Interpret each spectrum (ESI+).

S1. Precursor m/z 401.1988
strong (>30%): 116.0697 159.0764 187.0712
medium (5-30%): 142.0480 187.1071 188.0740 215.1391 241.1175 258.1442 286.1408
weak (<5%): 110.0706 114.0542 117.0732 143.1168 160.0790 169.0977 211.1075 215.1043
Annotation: Likely formula C17H28N4O7 ([M+H]+, ion C17H29N4O7+). Likely class: Carboxylic acids and derivatives. tR 117 s.
Peak formulas, by exact mass: m/z 258.1442 C11H20N3O4+ loss of C6H9NO3; m/z 241.1175 C11H17N2O4+ loss of C6H12N2O3; m/z 215.1391 C10H19N2O3+ loss of C7H10N2O4; m/z 187.1071 C8H15N2O3+; m/z 187.0712 C7H11N2O4+; m/z 159.0764 C6H11N2O3+; m/z 142.0480 C6H8NO3+; m/z 116.0697 C5H10NO2+; m/z 114.0542 C5H8NO2+

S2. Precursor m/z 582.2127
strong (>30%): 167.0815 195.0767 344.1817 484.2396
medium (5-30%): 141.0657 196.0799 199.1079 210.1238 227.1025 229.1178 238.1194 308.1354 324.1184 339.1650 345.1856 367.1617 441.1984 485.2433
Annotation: Likely formula C21H36N5O12P ([M+H]+, ion C21H37N5O12P+). tR 129 s.
Peak formulas, by exact mass: m/z 484.2396 C21H34N5O8+ loss of H3PO4

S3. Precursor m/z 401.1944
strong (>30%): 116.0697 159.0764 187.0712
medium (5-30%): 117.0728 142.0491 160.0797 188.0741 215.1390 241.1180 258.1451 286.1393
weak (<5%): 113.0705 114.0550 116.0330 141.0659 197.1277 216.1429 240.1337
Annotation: Likely formula C17H28N4O7 ([M+H]+, ion C17H29N4O7+). Likely class: Carboxylic acids and derivatives. tR 150 s.
Peak formulas, by exact mass: m/z 286.1393 C12H20N3O5+ loss of C5H9NO2; m/z 241.1180 C11H17N2O4+ loss of C6H12N2O3; m/z 215.1390 C10H19N2O3+ loss of C7H10N2O4; m/z 187.0712 C7H11N2O4+; m/z 159.0764 C6H11N2O3+; m/z 142.0491 C6H8NO3+; m/z 116.0697 C5H10NO2+

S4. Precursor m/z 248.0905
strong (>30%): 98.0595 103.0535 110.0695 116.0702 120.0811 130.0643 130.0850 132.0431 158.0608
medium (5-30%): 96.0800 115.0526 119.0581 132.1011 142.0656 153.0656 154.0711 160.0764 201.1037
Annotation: Ion formula probably C13H14NO4+. tR 104 s.
Peak formulas, by exact mass: m/z 160.0764 C10H10NO+ loss of C3H4O3; m/z 158.0608 C10H8NO+ loss of C3H6O3; m/z 142.0656 C10H8N+ loss of C3H6O4; m/z 132.0431 C8H6NO+ loss of C5H8O3; m/z 130.0643 C9H8N+ loss of C4H6O4; m/z 120.0811 C8H10N+ loss of C5H4O4; m/z 116.0702 C5H10NO2+ loss of C8H4O2; m/z 115.0526 C9H7+ loss of C4H7NO4; m/z 103.0535 C8H7+ loss of C5H7NO4; m/z 98.0595 C5H8NO+ loss of C8H6O3; m/z 96.0800 C6H10N+ loss of C7H4O4

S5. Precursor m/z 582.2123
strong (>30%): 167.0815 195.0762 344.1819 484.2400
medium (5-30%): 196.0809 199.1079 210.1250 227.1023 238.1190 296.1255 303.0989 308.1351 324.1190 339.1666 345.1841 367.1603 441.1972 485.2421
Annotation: Likely formula C21H36N5O12P ([M+H]+, ion C21H37N5O12P+). tR 119 s.
Peak formulas, by exact mass: m/z 484.2400 C21H34N5O8+ loss of H3PO4

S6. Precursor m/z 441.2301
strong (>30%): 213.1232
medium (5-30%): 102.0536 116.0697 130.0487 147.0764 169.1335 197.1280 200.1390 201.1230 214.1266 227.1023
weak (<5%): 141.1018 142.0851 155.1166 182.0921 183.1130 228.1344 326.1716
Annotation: Likely formula C20H32N4O7 ([M+H]+, ion C20H33N4O7+). tR 213 s.
Peak formulas, by exact mass: m/z 227.1023 C10H15N2O4+; m/z 213.1232 C10H17N2O3+; m/z 201.1230 C9H17N2O3+; m/z 200.1390 C9H18N3O2+; m/z 197.1280 C10H17N2O2+; m/z 169.1335 C9H17N2O+; m/z 147.0764 C5H11N2O3+; m/z 130.0487 C5H8NO3+; m/z 116.0697 C5H10NO2+; m/z 102.0536 C4H8NO2+

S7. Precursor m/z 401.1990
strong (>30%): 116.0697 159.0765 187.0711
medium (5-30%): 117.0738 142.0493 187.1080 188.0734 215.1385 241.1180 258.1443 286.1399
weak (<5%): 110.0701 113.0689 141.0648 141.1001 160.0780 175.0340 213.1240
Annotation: Likely formula C17H28N4O7 ([M+H]+, ion C17H29N4O7+). Likely class: Carboxylic acids and derivatives. tR 110 s.
Peak formulas, by exact mass: m/z 286.1399 C12H20N3O5+ loss of C5H9NO2; m/z 241.1180 C11H17N2O4+ loss of C6H12N2O3; m/z 215.1385 C10H19N2O3+ loss of C7H10N2O4; m/z 187.1080 C8H15N2O3+; m/z 187.0711 C7H11N2O4+; m/z 159.0765 C6H11N2O3+; m/z 142.0493 C6H8NO3+; m/z 116.0697 C5H10NO2+; m/z 113.0689 C5H9N2O+

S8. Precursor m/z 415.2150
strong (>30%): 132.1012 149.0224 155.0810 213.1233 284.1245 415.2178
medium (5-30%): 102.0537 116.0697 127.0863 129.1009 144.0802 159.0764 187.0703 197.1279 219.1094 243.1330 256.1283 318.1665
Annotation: Likely formula C18H30N4O7 ([M+H]+, ion C18H31N4O7+). Likely class: Polypeptides. tR 149 s.
Possible structures for C18H30N4O7 [M+H]+ (probability): CC(C)CC(NC(=O)C(CCC(=O)O)NC(=O)CNC(=O)C1CCCN1)C(=O)O (in silico): 6%; CCC(C)C(NC(=O)C(CCC(=O)O)NC(=O)CNC(=O)C1CCCN1)C(=O)O (in silico): 5%; not listed: 89%
Peak formulas, by exact mass: m/z 415.2178 C18H31N4O7+ (precursor); m/z 256.1283 C11H18N3O4+ loss of C7H13NO3; m/z 243.1330 C11H19N2O4+ loss of C7H12N2O3; m/z 213.1233 C10H17N2O3+; m/z 197.1279 C10H17N2O2+; m/z 187.0703 C7H11N2O4+; m/z 159.0764 C6H11N2O3+; m/z 155.0810 C7H11N2O2+; m/z 149.0224 C8H5O3+; m/z 144.0802 C10H10N+; m/z 132.1012 C6H14NO2+; m/z 127.0863 C6H11N2O+; m/z 116.0697 C5H10NO2+; m/z 102.0537 C4H8NO2+

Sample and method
Species: Photorhabdus or Xenorhabdus
Instrument: impact
Preparation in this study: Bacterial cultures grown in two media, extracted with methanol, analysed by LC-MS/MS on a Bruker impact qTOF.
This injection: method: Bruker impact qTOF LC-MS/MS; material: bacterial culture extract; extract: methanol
Title: PhotoXeno Thai screen
